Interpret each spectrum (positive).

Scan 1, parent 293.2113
293.210 : 100 precursor
275.201 : 71 C18H27O2+ loss of H2O
257.190 : 14 C18H25O+ loss of 2 H2O
223.133 : 18 C13H19O3+ loss of C5H10
219.149 : 10
177.128 : 19 C12H17O+ loss of C6H12O2
173.133 : 8 C13H17+ loss of C5H12O3
163.112 : 28 C11H15O+ loss of C7H14O2
162.055 : 12
159.117 : 15 C12H15+ loss of C6H14O3
151.112 : 76 C10H15O+ loss of C8H14O2
149.096 : 22 C10H13O+ loss of C8H16O2
147.117 : 14 C11H15+ loss of C7H14O3
145.101 : 17 C11H13+ loss of C7H16O3
137.096 : 14 C9H13O+ loss of C9H16O2
135.117 : 10 C10H15+ loss of C8H14O3
133.101 : 18 C10H13+ loss of C8H16O3
131.086 : 14 C10H11+ loss of C8H18O3
125.096 : 11 C8H13O+ loss of C10H16O2
123.081 : 11 C8H11O+ loss of C10H18O2
121.102 : 15 C9H13+ loss of C9H16O3
119.086 : 19 C9H11+ loss of C9H18O3
111.081 : 11 C7H11O+ loss of C11H18O2
109.102 : 15 C8H13+ loss of C10H16O3
109.065 : 10 C7H9O+ loss of C11H20O2
107.086 : 21 C8H11+ loss of C10H18O3
107.050 : 9 C7H7O+ loss of C11H22O2
105.070 : 19 C8H9+ loss of C10H20O3
99.081 : 10 C6H11O+ loss of C12H18O2
95.086 : 30 C7H11+ loss of C11H18O3
95.050 : 46 C6H7O+ loss of C12H22O2
93.071 : 22 C7H9+
91.055 : 16 C7H7+
83.086 : 12 C6H11+
81.071 : 24 C6H9+
79.055 : 16 C6H7+
Annotation: The ion is C18H29O3+. Retention time: 335 s.

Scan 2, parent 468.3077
468.309 : 64 precursor
422.304 : 3
156.077 : 100 C6H10N3O2+
110.072 : 65 C5H8N3+
95.061 : 3
83.061 : 2
81.071 : 3
Annotation: The ion is C24H42N3O6+. Retention time: 330 s.

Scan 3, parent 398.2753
381.249 : 5 C18H37O8+ loss of NH3
211.133 : 3
189.112 : 5 C9H17O4+
175.133 : 3
170.118 : 5 C9H16NO2+
131.071 : 100 C6H11O3+
117.091 : 7 C6H13O2+
103.076 : 15 C5H11O2+
Annotation: C18H40NO8+; most likely C18H36O8 as [M+NH4]+. No structure assigned. Likely class: Organooxygen compounds. Retention time: 330 s.
Candidates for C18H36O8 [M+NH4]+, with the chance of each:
- CC(O)COC(C)COC(C)COC(C)COC(C)COC(C)C(=O)O (in silico) (0.14)
- CC(O)COC(C)COC(C)COC(C)C(=O)OC(C)COC(C)CO (0.05)
- other (0.81)

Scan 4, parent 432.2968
432.291 : 19
414.285 : 6 C22H40NO6+ loss of H2O
414.230 : 5
314.197 : 6 C16H28NO5+ loss of C6H14O2
293.212 : 8
292.227 : 3
277.217 : 2
246.170 : 24 C12H24NO4+ loss of C10H18O3
237.149 : 3
228.106 : 2
211.133 : 4
204.106 : 4
189.113 : 5 C9H17O4+
163.112 : 2
151.112 : 2
146.081 : 80 C6H12NO3+
139.112 : 2
128.107 : 2
128.071 : 24 C6H10NO2+
125.096 : 8 C8H13O+
121.101 : 2
120.066 : 100 C4H10NO3+
109.102 : 2
107.086 : 3
105.071 : 2
102.056 : 29 C4H8NO2+
99.081 : 3
98.061 : 3
97.102 : 6 C7H13+
95.086 : 4
93.071 : 3
91.055 : 2
87.045 : 9 C4H7O2+
86.061 : 3
83.086 : 4 C6H11+
81.071 : 4 C6H9+
Annotation: C22H42NO7+; most likely C22H41NO7 as [M+H]+. No structure assigned. Retention time: 340 s.

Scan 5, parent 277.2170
277.216 : 100 precursor
259.206 : 11 C18H27O+ loss of H2O
241.196 : 6 C18H25+ loss of 2 H2O
221.154 : 5 C14H21O2+ loss of C4H8
185.133 : 6
175.149 : 6 C13H19+ loss of C5H10O2
171.117 : 8
163.148 : 8 C12H19+ loss of C6H10O2
163.112 : 11 C11H15O+ loss of C7H14O
161.133 : 13 C12H17+ loss of C6H12O2
159.117 : 6 C12H15+ loss of C6H14O2
157.101 : 4
151.112 : 8 C10H15O+ loss of C8H14O
149.133 : 21 C11H17+ loss of C7H12O2
147.117 : 12 C11H15+ loss of C7H14O2
145.101 : 9 C11H13+ loss of C7H16O2
137.096 : 5 C9H13O+ loss of C9H16O
135.117 : 30 C10H15+ loss of C8H14O2
133.102 : 15 C10H13+ loss of C8H16O2
131.086 : 7 C10H11+ loss of C8H18O2
121.102 : 44 C9H13+ loss of C9H16O2
119.086 : 12 C9H11+ loss of C9H18O2
117.070 : 5 C9H9+ loss of C9H20O2
109.102 : 14 C8H13+ loss of C10H16O2
107.086 : 32 C8H11+ loss of C10H18O2
105.070 : 17 C8H9+ loss of C10H20O2
99.081 : 8 C6H11O+ loss of C12H18O
97.102 : 5 C7H13+ loss of C11H16O2
97.065 : 6 C6H9O+ loss of C12H20O
95.086 : 23 C7H11+ loss of C11H18O2
95.050 : 5 C6H7O+ loss of C12H22O
93.071 : 48 C7H9+ loss of C11H20O2
91.055 : 12 C7H7+ loss of C11H22O2
83.086 : 8 C6H11+ loss of C12H18O2
81.071 : 27 C6H9+ loss of C12H20O2
79.055 : 28 C6H7+ loss of C12H22O2
Annotation: The ion is C18H29O2+. Retention time: 351 s.

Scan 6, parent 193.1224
193.123 : 90 precursor
175.112 : 100 C12H15O+ loss of H2O
165.128 : 8 C11H17O+ loss of CO
157.101 : 67 C12H13+ loss of 2 H2O
149.096 : 19 C10H13O+ loss of C2H4O
147.117 : 92 C11H15+ loss of CH2O2
147.081 : 3
147.064 : 3
142.078 : 3
133.101 : 35 C10H13+ loss of C2H4O2
131.086 : 12 C10H11+ loss of C2H6O2
129.070 : 13 C10H9+ loss of C2H8O2
121.102 : 2
119.086 : 26 C9H11+ loss of C3H6O2
113.060 : 7 C6H9O2+ loss of C6H8
109.065 : 13 C7H9O+ loss of C5H8O
107.086 : 5 C8H11+ loss of C4H6O2
107.050 : 2
105.070 : 17 C8H9+ loss of C4H8O2
99.081 : 3
97.065 : 15 C6H9O+ loss of C6H8O
95.050 : 9 C6H7O+ loss of C6H10O
93.070 : 9 C7H9+ loss of C5H8O2
91.055 : 25 C7H7+ loss of C5H10O2
85.066 : 2
83.050 : 2
81.071 : 13 C6H9+ loss of C6H8O2
79.055 : 10 C6H7+ loss of C6H10O2
Annotation: The ion is C12H17O2+. Possibly formed in the source. Retention time: 347 s.

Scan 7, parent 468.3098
468.308 : 65 precursor
422.302 : 4
156.077 : 100 C6H10N3O2+
110.072 : 68 C5H8N3+
95.061 : 3
83.061 : 3
81.071 : 3
Annotation: C24H42N3O6+; most likely C24H41N3O6 as [M+H]+. No structure assigned. Retention time: 328 s.

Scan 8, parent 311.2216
293.210 : 51
275.201 : 100 C18H27O2+ loss of 2 H2O
257.190 : 26 C18H25O+ loss of 3 H2O
179.107 : 15 C11H15O2+ loss of C7H16O2
177.128 : 29 C12H17O+ loss of C6H14O3
173.133 : 14
163.112 : 20 C11H15O+ loss of C7H16O3
161.096 : 20 C11H13O+ loss of C7H18O3
159.117 : 26 C12H15+ loss of C6H16O4
153.091 : 12 C9H13O2+ loss of C9H18O2
151.112 : 19 C10H15O+ loss of C8H16O3
149.133 : 21 C11H17+ loss of C7H14O4
149.096 : 17 C10H13O+ loss of C8H18O3
147.117 : 22 C11H15+ loss of C7H16O4
145.101 : 16 C11H13+ loss of C7H18O4
139.112 : 14 C9H15O+ loss of C9H16O3
137.096 : 15 C9H13O+ loss of C9H18O3
135.117 : 25 C10H15+ loss of C8H16O4
133.101 : 36 C10H13+ loss of C8H18O4
131.086 : 18 C10H11+ loss of C8H20O4
125.096 : 25 C8H13O+ loss of C10H18O3
121.102 : 30 C9H13+ loss of C9H18O4
119.086 : 29 C9H11+ loss of C9H20O4
111.081 : 22 C7H11O+
109.102 : 26 C8H13+
107.086 : 34 C8H11+
105.070 : 19 C8H9+
99.081 : 36 C6H11O+
97.102 : 13 C7H13+
95.086 : 47 C7H11+
93.071 : 40 C7H9+
91.055 : 21 C7H7+
83.086 : 33 C6H11+
83.050 : 16 C5H7O+
81.071 : 51 C6H9+
79.055 : 26 C6H7+
Annotation: The ion is C18H31O4+. Retention time: 332 s.

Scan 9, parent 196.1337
196.133 : 100 precursor
178.123 : 2 C11H16NO+ loss of H2O
166.123 : 2
160.112 : 2
150.128 : 11 C10H16N+ loss of CH2O2
148.112 : 4 C10H14N+ loss of CH4O2
140.071 : 3 C7H10NO2+ loss of C4H8
138.128 : 11 C9H16N+ loss of C2H2O2
126.055 : 56 C6H8NO2+ loss of C5H10
122.060 : 8 C7H8NO+ loss of C4H10O
110.061 : 16 C6H8NO+ loss of C5H10O
108.045 : 35 C6H6NO+ loss of C5H12O
94.066 : 8 C6H8N+ loss of C5H10O2
82.066 : 3 C5H8N+ loss of C6H10O2
80.050 : 3 C5H6N+ loss of C6H12O2
Annotation: The ion is C11H18NO2+. Retention time: 353 s.

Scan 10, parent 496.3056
478.294 : 7 C23H45NO7P+ loss of H2O
184.074 : 100 C5H15NO4P+
125.000 : 6 C2H6O4P+
104.108 : 14 C5H14NO+
86.097 : 13 C5H12N+
Annotation: [M+H]+ of PC 15:0, C23H46NO8P. Retention time: 328 s.

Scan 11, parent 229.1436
229.144 : 93 precursor
211.133 : 6
193.122 : 8 C12H17O2+ loss of 2 H2O
183.138 : 2 C11H19O2+ loss of CH2O2
175.112 : 23 C12H15O+ loss of 3 H2O
165.128 : 46 C11H17O+ loss of CH2O2 + H2O
157.101 : 18 C12H13+ loss of H8O4
149.096 : 2
147.117 : 100 C11H15+ loss of CH6O4
133.101 : 6 C10H13+ loss of C2H8O4
131.086 : 2
129.070 : 3 C10H9+ loss of C2H12O4
123.117 : 20 C9H15+ loss of C3H6O4
121.101 : 13 C9H13+ loss of C3H8O4
119.086 : 16 C9H11+ loss of C3H10O4
113.060 : 2 C6H9O2+ loss of C6H12O2
109.065 : 4 C7H9O+ loss of C5H12O3
107.086 : 7 C8H11+ loss of C4H10O4
105.070 : 18 C8H9+ loss of C4H12O4
99.081 : 2 C6H11O+ loss of C6H10O3
97.065 : 6 C6H9O+ loss of C6H12O3
95.086 : 4 C7H11+ loss of C5H10O4
95.050 : 2 C6H7O+ loss of C6H14O3
93.070 : 4 C7H9+ loss of C5H12O4
91.055 : 11 C7H7+ loss of C5H14O4
83.086 : 2 C6H11+ loss of C6H10O4
83.050 : 2 C5H7O+ loss of C7H14O3
81.071 : 22 C6H9+ loss of C6H12O4
79.055 : 4 C6H7+ loss of C6H14O4
Annotation: Level 3: C12H20O4 | [M+H]+ | FA 12:2;O2 or isomer. The places of the oxygens and of any double bond are not determined. Retention time: 348 s.

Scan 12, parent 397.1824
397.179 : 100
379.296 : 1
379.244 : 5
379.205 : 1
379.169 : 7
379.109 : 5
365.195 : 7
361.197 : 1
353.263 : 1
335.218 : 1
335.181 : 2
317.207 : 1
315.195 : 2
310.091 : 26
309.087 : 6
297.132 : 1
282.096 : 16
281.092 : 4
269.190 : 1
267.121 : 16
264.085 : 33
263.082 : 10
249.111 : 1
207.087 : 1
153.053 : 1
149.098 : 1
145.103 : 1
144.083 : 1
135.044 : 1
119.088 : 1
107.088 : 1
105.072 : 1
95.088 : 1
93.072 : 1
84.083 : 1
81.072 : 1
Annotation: No annotation. Retention time: 336 s.

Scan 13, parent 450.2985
450.297 : 100 precursor
432.288 : 1
432.240 : 4
406.307 : 4 C23H40N3O3+ loss of CO2
405.275 : 1
404.291 : 24 C23H38N3O3+ loss of CH2O2
389.279 : 1
386.279 : 1
294.182 : 1
292.228 : 1
211.132 : 1
180.114 : 1
173.118 : 1
156.077 : 14 C6H10N3O2+
139.112 : 1
137.046 : 1
136.062 : 1
121.102 : 1
119.086 : 1
113.071 : 2 C5H9N2O+
112.087 : 4 C5H10N3+
111.056 : 1
110.072 : 38 C5H8N3+
109.102 : 1
105.070 : 1
95.086 : 2 C7H11+
95.061 : 7 C5H7N2+
93.071 : 1
93.045 : 2 C5H5N2+
83.086 : 1
83.061 : 4 C4H7N2+
81.071 : 2 C6H9+
Annotation: C24H40N3O5+; most likely C24H39N3O5 as [M+H]+. No structure assigned. Likely class: Carboxylic acids and derivatives. Retention time: 345 s.

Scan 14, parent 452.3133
452.313 : 100 precursor
434.300 : 1 C24H40N3O4+ loss of H2O
416.322 : 1
408.322 : 3
407.290 : 1
406.307 : 19 C23H40N3O3+ loss of CH2O2
156.077 : 20 C6H10N3O2+
140.071 : 1
124.040 : 2
112.087 : 4
111.056 : 1
110.072 : 42 C5H8N3+
95.086 : 1 C7H11+
95.061 : 6 C5H7N2+
93.045 : 2 C5H5N2+
83.061 : 4 C4H7N2+
81.071 : 1
Annotation: Level 3: related to FA 14:1 amide of histidine, with +C4H8O2 (+88.0524 Da). Formula C24H41N3O5, [M+H]+. The formula is firmer than the structure. Retention time: 352 s.

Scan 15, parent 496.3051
478.294 : 3
184.074 : 100 C5H15NO4P+
125.000 : 6 C2H6O4P+
104.107 : 15 C5H14NO+
86.097 : 11 C5H12N+
Annotation: [M+H]+ of PC 15:0, C23H46NO8P. Retention time: 333 s.

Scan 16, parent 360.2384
342.228 : 73 C18H32NO5+ loss of H2O
324.217 : 100 C18H30NO4+ loss of 2 H2O
307.191 : 3
289.180 : 5 C18H25O3+ loss of H9NO3
282.207 : 34 C16H28NO3+ loss of C2H6O3
264.196 : 21 C16H26NO2+ loss of C2H8O4
190.144 : 29 C9H20NO3+ loss of C9H14O3
189.112 : 4 C9H17O4+ loss of C9H17NO2
172.133 : 54 C9H18NO2+ loss of C9H16O4
170.118 : 35 C9H16NO2+ loss of C9H18O4
166.123 : 3
155.107 : 10 C9H15O2+
154.123 : 18 C9H16NO+
153.091 : 5 C9H13O2+
152.107 : 4
142.123 : 3
137.096 : 13 C9H13O+
135.081 : 5 C9H11O+
130.123 : 17 C7H16NO+
126.128 : 4
125.096 : 13 C8H13O+
124.113 : 3
119.086 : 4
112.113 : 35 C7H14N+
109.102 : 13 C8H13+
107.086 : 8 C8H11+
97.102 : 12 C7H13+
95.086 : 21 C7H11+
93.071 : 6 C7H9+
88.040 : 5 C3H6NO2+
83.086 : 4
79.055 : 3
Annotation: C18H34NO6+; most likely C18H33NO6 as [M+H]+. No structure assigned. Retention time: 352 s.

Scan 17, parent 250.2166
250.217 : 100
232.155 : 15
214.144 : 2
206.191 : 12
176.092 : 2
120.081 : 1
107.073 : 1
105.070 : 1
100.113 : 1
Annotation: No confident match or formula. Retention time: 346 s.

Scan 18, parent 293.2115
293.211 : 100 precursor
275.201 : 56 C18H27O2+ loss of H2O
257.190 : 13 C18H25O+ loss of 2 H2O
223.133 : 15 C13H19O3+ loss of C5H10
177.128 : 17 C12H17O+ loss of C6H12O2
173.133 : 8 C13H17+ loss of C5H12O3
163.112 : 26 C11H15O+ loss of C7H14O2
159.117 : 14 C12H15+ loss of C6H14O3
151.112 : 74 C10H15O+ loss of C8H14O2
149.096 : 18 C10H13O+ loss of C8H16O2
147.117 : 11 C11H15+ loss of C7H14O3
145.101 : 14 C11H13+ loss of C7H16O3
137.096 : 29 C9H13O+ loss of C9H16O2
135.117 : 10 C10H15+ loss of C8H14O3
133.101 : 15 C10H13+ loss of C8H16O3
131.086 : 12 C10H11+ loss of C8H18O3
125.096 : 8 C8H13O+ loss of C10H16O2
123.081 : 11 C8H11O+ loss of C10H18O2
121.102 : 14 C9H13+ loss of C9H16O3
119.086 : 20 C9H11+ loss of C9H18O3
111.081 : 16 C7H11O+ loss of C11H18O2
109.102 : 20 C8H13+ loss of C10H16O3
109.065 : 8 C7H9O+ loss of C11H20O2
107.086 : 17 C8H11+ loss of C10H18O3
107.050 : 9 C7H7O+ loss of C11H22O2
105.070 : 16 C8H9+ loss of C10H20O3
99.081 : 12 C6H11O+ loss of C12H18O2
97.065 : 8 C6H9O+ loss of C12H20O2
95.086 : 39 C7H11+ loss of C11H18O3
95.050 : 36 C6H7O+ loss of C12H22O2
93.071 : 25 C7H9+
91.055 : 16 C7H7+
85.066 : 11 C5H9O+
83.086 : 12 C6H11+
81.071 : 25 C6H9+
79.055 : 14 C6H7+
Annotation: The ion is C18H29O3+. Retention time: 329 s.

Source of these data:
Organism: Mus musculus
Mass spectrometer: Q Exactive
Preparation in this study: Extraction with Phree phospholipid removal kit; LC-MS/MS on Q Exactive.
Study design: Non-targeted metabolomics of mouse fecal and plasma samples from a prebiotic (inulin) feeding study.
Sample metadata: material: feces; treatment: inulin prebiotic; extract: Phree phospholipid removal kit
Title: Plasma and Fecal Samples
